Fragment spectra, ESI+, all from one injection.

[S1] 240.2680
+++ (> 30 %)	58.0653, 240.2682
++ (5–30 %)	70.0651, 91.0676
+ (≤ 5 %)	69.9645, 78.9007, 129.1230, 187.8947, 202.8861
Ion formula C16H34N+; adduct and structure open. (p = 0.96). It comes off at 6.7 min.
Fragment ions: 240.2682 precursor; 70.0651 C4H8N+; 58.0653 C3H8N+

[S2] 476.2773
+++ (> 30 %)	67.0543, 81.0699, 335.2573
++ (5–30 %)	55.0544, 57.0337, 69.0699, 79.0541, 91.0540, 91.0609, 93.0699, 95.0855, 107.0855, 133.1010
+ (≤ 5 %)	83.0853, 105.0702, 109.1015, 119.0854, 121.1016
lysophosphatidylethanolamine; LPE 18:3; C23H42NO7P; [M+H]+. It comes off at 6.9 min.
Fragment ions: 335.2573 C21H35O3+; 133.1010 C10H13+; 121.1016 C9H13+; 119.0854 C9H11+; 109.1015 C8H13+; 107.0855 C8H11+; 105.0702 C8H9+; 95.0855 C7H11+; 93.0699 C7H9+; 91.0540 C7H7+; 83.0853 C6H11+; 81.0699 C6H9+; 79.0541 C6H7+; 69.0699 C5H9+; 67.0543 C5H7+; 57.0337 C3H5O+; 55.0544 C4H7+

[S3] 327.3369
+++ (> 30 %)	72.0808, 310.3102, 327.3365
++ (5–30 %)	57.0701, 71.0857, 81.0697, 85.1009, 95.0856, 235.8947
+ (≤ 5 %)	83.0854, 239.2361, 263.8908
Likely formula C20H42N2O ([M+H]+, ion C20H43N2O+). (p = 0.94). It comes off at 6.9 min.
Fragment ions: 327.3365 precursor; 310.3102 C20H40NO+ loss of NH3; 239.2361 C16H31O+ loss of C4H12N2; 95.0856 C7H11+; 85.1009 C6H13+; 83.0854 C6H11+; 81.0697 C6H9+; 72.0808 C4H10N+; 71.0857 C5H11+; 57.0701 C4H9+

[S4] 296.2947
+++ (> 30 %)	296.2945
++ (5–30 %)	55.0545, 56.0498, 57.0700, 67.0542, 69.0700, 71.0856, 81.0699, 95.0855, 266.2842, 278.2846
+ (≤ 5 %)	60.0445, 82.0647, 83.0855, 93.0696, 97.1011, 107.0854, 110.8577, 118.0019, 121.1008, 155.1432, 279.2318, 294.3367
Ion formula C19H38NO+; adduct and structure open. (p = 0.99). It comes off at 7.0 min.
Fragment ions: 296.2945 precursor; 278.2846 C19H36N+ loss of H2O; 266.2842 C18H36N+ loss of CH2O; 155.1432 C10H19O+; 121.1008 C9H13+; 107.0854 C8H11+; 97.1011 C7H13+; 95.0855 C7H11+; 93.0696 C7H9+; 83.0855 C6H11+; 82.0647 C5H8N+; 81.0699 C6H9+; 71.0856 C5H11+; 69.0700 C5H9+; 67.0542 C5H7+; 60.0445 C2H6NO+; 57.0700 C4H9+; 56.0498 C3H6N+; 55.0545 C4H7+

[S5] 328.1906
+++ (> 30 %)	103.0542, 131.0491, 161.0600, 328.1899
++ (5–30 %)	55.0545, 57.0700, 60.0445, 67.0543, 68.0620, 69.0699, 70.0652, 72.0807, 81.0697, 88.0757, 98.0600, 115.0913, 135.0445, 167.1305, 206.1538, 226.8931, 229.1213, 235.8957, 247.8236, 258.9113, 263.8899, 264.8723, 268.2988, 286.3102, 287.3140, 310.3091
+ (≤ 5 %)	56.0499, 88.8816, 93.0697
Ion formula C20H26NO3+; adduct and structure open. Class: Benzodioxoles. (p = 0.98). It comes off at 7.0 min.
Fragment ions: 328.1899 precursor; 229.1213 C15H17O2+ loss of C5H9NO; 206.1538 C13H20NO+; 161.0600 C10H9O2+; 135.0445 C8H7O2+; 131.0491 C9H7O+; 103.0542 C8H7+; 98.0600 C5H8NO+; 93.0697 C7H9+; 88.0757 C4H10NO+; 81.0697 C6H9+; 72.0807 C4H10N+; 70.0652 C4H8N+; 69.0699 C5H9+; 67.0543 C5H7+; 60.0445 C2H6NO+; 57.0700 C4H9+; 56.0499 C3H6N+; 55.0545 C4H7+

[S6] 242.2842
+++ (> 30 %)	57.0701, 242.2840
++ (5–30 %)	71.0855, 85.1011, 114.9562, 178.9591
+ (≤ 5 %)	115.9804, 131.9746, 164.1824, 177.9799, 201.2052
Ion formula C16H36N+; adduct and structure open. Class: Organonitrogen compounds. (p = 1.00). It comes off at 7.0 min.
Fragment ions: 242.2840 precursor; 85.1011 C6H13+; 71.0855 C5H11+; 57.0701 C4H9+

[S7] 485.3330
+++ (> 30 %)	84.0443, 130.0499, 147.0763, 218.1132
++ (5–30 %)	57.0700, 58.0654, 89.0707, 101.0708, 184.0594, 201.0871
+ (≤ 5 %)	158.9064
Ion formula C24H45N4O6+; adduct and structure open. Class: Carboxylic acids and derivatives. (p = 0.97). It comes off at 7.1 min.
Fragment ions: 218.1132 C8H16N3O4+; 201.0871 C8H13N2O4+; 147.0763 C5H11N2O3+; 130.0499 C5H8NO3+; 101.0708 C4H9N2O+; 89.0707 C3H9N2O+; 84.0443 C4H6NO+; 58.0654 C3H8N+; 57.0700 C4H9+

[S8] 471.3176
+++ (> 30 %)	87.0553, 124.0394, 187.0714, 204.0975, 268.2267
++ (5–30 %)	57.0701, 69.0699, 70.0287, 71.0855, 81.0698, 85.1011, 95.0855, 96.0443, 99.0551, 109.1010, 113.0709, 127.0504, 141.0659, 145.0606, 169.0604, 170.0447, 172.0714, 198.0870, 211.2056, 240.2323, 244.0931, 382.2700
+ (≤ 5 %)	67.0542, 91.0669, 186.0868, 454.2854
Likely formula C23H42N4O6 ([M+H]+, ion C23H43N4O6+). Class: Carboxylic acids and derivatives. (p = 0.99). It comes off at 7.1 min.
Fragment ions: 382.2700 C20H36N3O4+ loss of C3H7NO2; 268.2267 C16H30NO2+; 244.0931 C9H14N3O5+; 240.2323 C15H30NO+; 211.2056 C14H27O+; 204.0975 C7H14N3O4+; 198.0870 C8H12N3O3+; 187.0714 C7H11N2O4+; 186.0868 C7H12N3O3+; 172.0714 C6H10N3O3+; 170.0447 C7H8NO4+; 169.0604 C7H9N2O3+; 145.0606 C5H9N2O3+; 141.0659 C6H9N2O2+; 127.0504 C5H7N2O2+; 124.0394 C6H6NO2+; 113.0709 C5H9N2O+; 109.1010 C8H13+; 99.0551 C4H7N2O+; 96.0443 C5H6NO+; 95.0855 C7H11+; 87.0553 C3H7N2O+; 85.1011 C6H13+; 81.0698 C6H9+; 71.0855 C5H11+; 70.0287 C3H4NO+; 69.0699 C5H9+; 67.0542 C5H7+; 57.0701 C4H9+
Ranked candidates for C23H42N4O6 [M+H]+: CCCCCCCCCCCCCC(=O)NCC(=O)NC(CC(N)=O)C(=O)NC(C)C(=O)O (in silico) 0.18; something else 0.82

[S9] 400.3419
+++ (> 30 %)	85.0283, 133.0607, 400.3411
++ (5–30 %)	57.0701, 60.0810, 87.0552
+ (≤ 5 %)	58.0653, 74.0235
CAR 16:0, C23H45NO4, [M+H]+; acylcarnitine by its class-specific fragments. Branching and the place of the chain on the backbone are not determined. It comes off at 7.1 min.
Fragment ions: 400.3411 precursor; 85.0283 C4H5O2+; 74.0235 C2H4NO2+; 60.0810 C3H10N+; 58.0653 C3H8N+; 57.0701 C4H9+

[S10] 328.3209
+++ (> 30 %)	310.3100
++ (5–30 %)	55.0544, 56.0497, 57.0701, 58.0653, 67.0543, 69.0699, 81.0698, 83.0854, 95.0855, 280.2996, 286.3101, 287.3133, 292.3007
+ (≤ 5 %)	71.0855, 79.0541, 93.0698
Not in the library, but it fragments like SPB 17:1;O2 offset by +42.0470 = +C3H6. Formula C20H41NO2, [M+H]+. The link is tentative. It comes off at 7.1 min.
Fragment ions: 310.3100 C20H40NO+ loss of H2O; 292.3007 C20H38N+ loss of 2 H2O; 280.2996 C19H38N+ loss of CH4O2; 95.0855 C7H11+; 93.0698 C7H9+; 83.0854 C6H11+; 81.0698 C6H9+; 79.0541 C6H7+; 71.0855 C5H11+; 69.0699 C5H9+; 67.0543 C5H7+; 57.0701 C4H9+; 56.0497 C3H6N+; 55.0544 C4H7+

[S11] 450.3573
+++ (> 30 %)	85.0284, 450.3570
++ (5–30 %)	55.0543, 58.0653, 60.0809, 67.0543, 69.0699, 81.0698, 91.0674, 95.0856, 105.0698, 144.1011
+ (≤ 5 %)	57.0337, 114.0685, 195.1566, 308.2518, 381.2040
Ion formula C27H48NO4+; adduct and structure open. Class: Fatty Acyls. (p = 1.00). It comes off at 7.1 min.
Fragment ions: 450.3570 precursor; 144.1011 C7H14NO2+; 105.0698 C8H9+; 95.0856 C7H11+; 85.0284 C4H5O2+; 81.0698 C6H9+; 69.0699 C5H9+; 67.0543 C5H7+; 60.0809 C3H10N+; 58.0653 C3H8N+; 57.0337 C3H5O+; 55.0543 C4H7+

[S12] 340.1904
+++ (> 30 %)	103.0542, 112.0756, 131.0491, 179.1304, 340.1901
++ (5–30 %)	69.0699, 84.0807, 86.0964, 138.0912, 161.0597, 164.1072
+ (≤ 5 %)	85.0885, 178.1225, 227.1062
Ion formula C21H26NO3+; adduct and structure open. Class: Benzodioxoles. (p = 0.99). It comes off at 7.2 min.
Fragment ions: 340.1901 precursor; 227.1062 C15H15O2+; 179.1304 C11H17NO+•; 178.1225 C11H16NO+; 164.1072 C10H14NO+; 161.0597 C10H9O2+; 138.0912 C8H12NO+; 131.0491 C9H7O+; 112.0756 C6H10NO+; 103.0542 C8H7+; 86.0964 C5H12N+; 84.0807 C5H10N+; 69.0699 C5H9+

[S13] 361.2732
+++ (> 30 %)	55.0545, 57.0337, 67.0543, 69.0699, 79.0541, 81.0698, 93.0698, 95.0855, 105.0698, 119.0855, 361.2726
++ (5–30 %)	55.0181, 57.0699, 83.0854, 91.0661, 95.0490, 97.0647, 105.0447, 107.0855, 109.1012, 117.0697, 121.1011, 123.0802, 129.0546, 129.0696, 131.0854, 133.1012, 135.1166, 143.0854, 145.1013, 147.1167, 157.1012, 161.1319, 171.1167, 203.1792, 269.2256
Ion formula C23H37O3+; adduct and structure open. (p = 1.00). It comes off at 7.2 min.
Fragment ions: 361.2726 precursor; 269.2256 C20H29+ loss of C3H8O3; 203.1792 C15H23+; 171.1167 C13H15+; 161.1319 C12H17+; 157.1012 C12H13+; 147.1167 C11H15+; 145.1013 C11H13+; 143.0854 C11H11+; 135.1166 C10H15+; 133.1012 C10H13+; 131.0854 C10H11+; 129.0696 C10H9+; 129.0546 C6H9O3+; 123.0802 C8H11O+; 121.1011 C9H13+; 119.0855 C9H11+; 117.0697 C9H9+; 109.1012 C8H13+; 107.0855 C8H11+; 105.0698 C8H9+; 97.0647 C6H9O+; 95.0855 C7H11+; 95.0490 C6H7O+; 93.0698 C7H9+; 83.0854 C6H11+; 81.0698 C6H9+; 79.0541 C6H7+; 69.0699 C5H9+; 67.0543 C5H7+; 57.0699 C4H9+; 57.0337 C3H5O+; 55.0545 C4H7+; 55.0181 C3H3O+

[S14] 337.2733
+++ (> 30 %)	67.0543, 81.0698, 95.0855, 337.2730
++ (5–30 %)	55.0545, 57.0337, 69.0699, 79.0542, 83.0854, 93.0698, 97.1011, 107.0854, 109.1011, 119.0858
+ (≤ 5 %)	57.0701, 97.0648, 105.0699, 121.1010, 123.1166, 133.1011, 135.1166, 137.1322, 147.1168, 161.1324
Ion formula C21H37O3+; adduct and structure open. (p = 1.00). It comes off at 7.2 min.
Fragment ions: 337.2730 precursor; 161.1324 C12H17+; 147.1168 C11H15+; 137.1322 C10H17+; 135.1166 C10H15+; 133.1011 C10H13+; 123.1166 C9H15+; 121.1010 C9H13+; 119.0858 C9H11+; 109.1011 C8H13+; 107.0854 C8H11+; 105.0699 C8H9+; 97.1011 C7H13+; 97.0648 C6H9O+; 95.0855 C7H11+; 93.0698 C7H9+; 83.0854 C6H11+; 81.0698 C6H9+; 79.0542 C6H7+; 69.0699 C5H9+; 67.0543 C5H7+; 57.0701 C4H9+; 57.0337 C3H5O+; 55.0545 C4H7+

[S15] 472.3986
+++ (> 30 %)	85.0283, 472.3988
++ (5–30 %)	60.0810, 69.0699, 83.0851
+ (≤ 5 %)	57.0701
Lipid: CAR 20:0;O (C27H53NO5, [M+H]+). It comes off at 7.3 min.
Fragment ions: 472.3988 precursor; 85.0283 C4H5O2+; 83.0851 C6H11+; 69.0699 C5H9+; 60.0810 C3H10N+; 57.0701 C4H9+

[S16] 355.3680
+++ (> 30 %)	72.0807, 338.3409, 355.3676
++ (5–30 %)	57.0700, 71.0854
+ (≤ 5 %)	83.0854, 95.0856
Likely formula C22H46N2O ([M+H]+, ion C22H47N2O+). Class: Fatty Acyls. (p = 0.99). It comes off at 7.3 min.
Fragment ions: 355.3676 precursor; 338.3409 C22H44NO+ loss of NH3; 95.0856 C7H11+; 83.0854 C6H11+; 72.0807 C4H10N+; 71.0854 C5H11+; 57.0700 C4H9+

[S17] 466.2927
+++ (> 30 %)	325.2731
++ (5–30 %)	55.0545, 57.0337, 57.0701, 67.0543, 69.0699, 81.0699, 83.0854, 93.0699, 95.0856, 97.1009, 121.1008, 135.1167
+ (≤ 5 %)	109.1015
Fragments are those of a lysophosphatidylethanolamine. Mass fits LPE 17:1, C22H44NO7P, as [M+H]+. The chain is known only by its carbons and double bonds. It comes off at 7.3 min.
Fragment ions: 325.2731 C20H37O3+; 135.1167 C10H15+; 121.1008 C9H13+; 109.1015 C8H13+; 97.1009 C7H13+; 95.0856 C7H11+; 93.0699 C7H9+; 83.0854 C6H11+; 81.0699 C6H9+; 69.0699 C5H9+; 67.0543 C5H7+; 57.0701 C4H9+; 57.0337 C3H5O+; 55.0545 C4H7+

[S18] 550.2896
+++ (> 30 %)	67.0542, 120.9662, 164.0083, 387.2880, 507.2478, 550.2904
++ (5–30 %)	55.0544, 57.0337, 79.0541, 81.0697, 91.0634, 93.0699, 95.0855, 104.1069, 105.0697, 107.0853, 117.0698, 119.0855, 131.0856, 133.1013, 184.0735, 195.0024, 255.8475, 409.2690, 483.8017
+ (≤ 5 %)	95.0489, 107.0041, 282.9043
Ion formula C27H46NNaO7P+; adduct and structure open. Class: Glycerophospholipids. (p = 0.96). It comes off at 7.4 min.
Fragment ions: 550.2904 precursor; 507.2478 C25H41NaO7P+ loss of C2H5N; 409.2690 C25H38NaO3+; 195.0024 C3H9NaO6P+; 164.0083 C2H8NNaO4P+; 133.1013 C10H13+; 131.0856 C10H11+; 119.0855 C9H11+; 117.0698 C9H9+; 107.0853 C8H11+; 105.0697 C8H9+; 104.1069 C5H14NO+; 95.0855 C7H11+; 95.0489 C6H7O+; 93.0699 C7H9+; 81.0697 C6H9+; 79.0541 C6H7+; 67.0542 C5H7+; 57.0337 C3H5O+; 55.0544 C4H7+

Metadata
Source: Homo sapiens
Mass spectrometer: Q Exactive
Treatment: before Trikafta
Clinical group: cystic fibrosis
Project: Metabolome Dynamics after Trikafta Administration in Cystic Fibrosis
